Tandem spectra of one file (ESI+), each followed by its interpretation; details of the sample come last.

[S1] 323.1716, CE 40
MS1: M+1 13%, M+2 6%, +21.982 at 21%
strong (>30%): 323.1717 [precursor] 293.0783 193.0499 [C10H9O4+ (C5H14N4 lost)] 177.0549 [C10H9O3+ (C5H14N4O lost)] 145.0284 [C9H5O2+ (C6H18N4O2 lost)] 130.0977 [C5H12N3O+ (C10H11NO3 lost)]
medium (5-30%): 252.0573 214.9079 178.0584 161.0236 [C9H5O3+ (C6H18N4O lost)] 151.0392 [C8H7O3+ (C7H16N4O lost)] 133.0284 [C8H5O2+ (C7H18N4O2 lost)] 131.1294 [C5H15N4+ (C10H8O4 lost)] 117.0340 [C8H5O+] 114.1029 [C5H12N3+] 72.0815 [C4H10N+] 70.0658 [C4H8N+] 60.0564
Annotation: Best ion formula, uncertain: C15H23N4O4+. Confidence 0.67. Elutes at 305 s.

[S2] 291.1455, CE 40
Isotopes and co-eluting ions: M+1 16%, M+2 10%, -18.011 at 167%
strong (>30%): 277.0786 273.1346 [C14H17N4O2+ (H2O lost)] 147.0441 [C9H7O2+ (C5H12N4O lost)] 127.0979 [C5H11N4+ (C9H8O3 lost)]
medium (5-30%): 274.1381 259.0685 255.1243 [C14H15N4O+ (2 H2O lost)] 213.1023 [C13H13N2O+ (CH6N2O2 lost)] 203.9965 146.0124 128.0018 126.0902 119.0494 [C8H7O+ (C6H12N4O2 lost)] 110.0717 [C5H8N3+ (C9H11NO3 lost)]
weak (<5%): 276.0744 219.0742 147.0172
Annotation: Best ion formula, uncertain: C14H19N4O3+. Confidence 0.74. Elutes at 305 s.

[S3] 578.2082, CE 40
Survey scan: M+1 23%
strong (>30%): 200.0714 [C12H10NO2+] 152.0712 [C8H10NO2+] 145.0497 [C6H9O4+] 127.0392 [C6H7O3+] 110.0602 [C6H8NO+] 103.0393 [C4H7O3+] 99.0447 [C5H7O2+] 97.0288 [C5H5O2+] 85.0289 [C4H5O2+]
medium (5-30%): 578.2065 [precursor] 416.1555 [C18H26NO10+ (C6H10O5 lost)] 398.1443 [C18H24NO9+ (C6H12O6 lost)] 300.9608 172.0762 [C11H10NO+] 134.0601 [C8H8NO+] 109.0286 [C6H5O2+] 81.0340 [C5H5O+] 69.0340 [C4H5O+]
Annotation: Ion formula C24H36NO15+; adduct and structure open. Class: Saccharolipids. Confidence 0.99. Elutes at 305 s.

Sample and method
Source: Triticum aestivum
Instrument: Thermo Q Exactive HF-X Orbitrap
Material: grain
Strain: Zhoumai 22
Extract: 80% methanol
Method: positive polarity, C18
Sample metadata: sample source: wheat grains; chromatography: Reversed phase; Thermo Hypersil GOLD C18 (100 x 2.1mm, 1.9um)
Project: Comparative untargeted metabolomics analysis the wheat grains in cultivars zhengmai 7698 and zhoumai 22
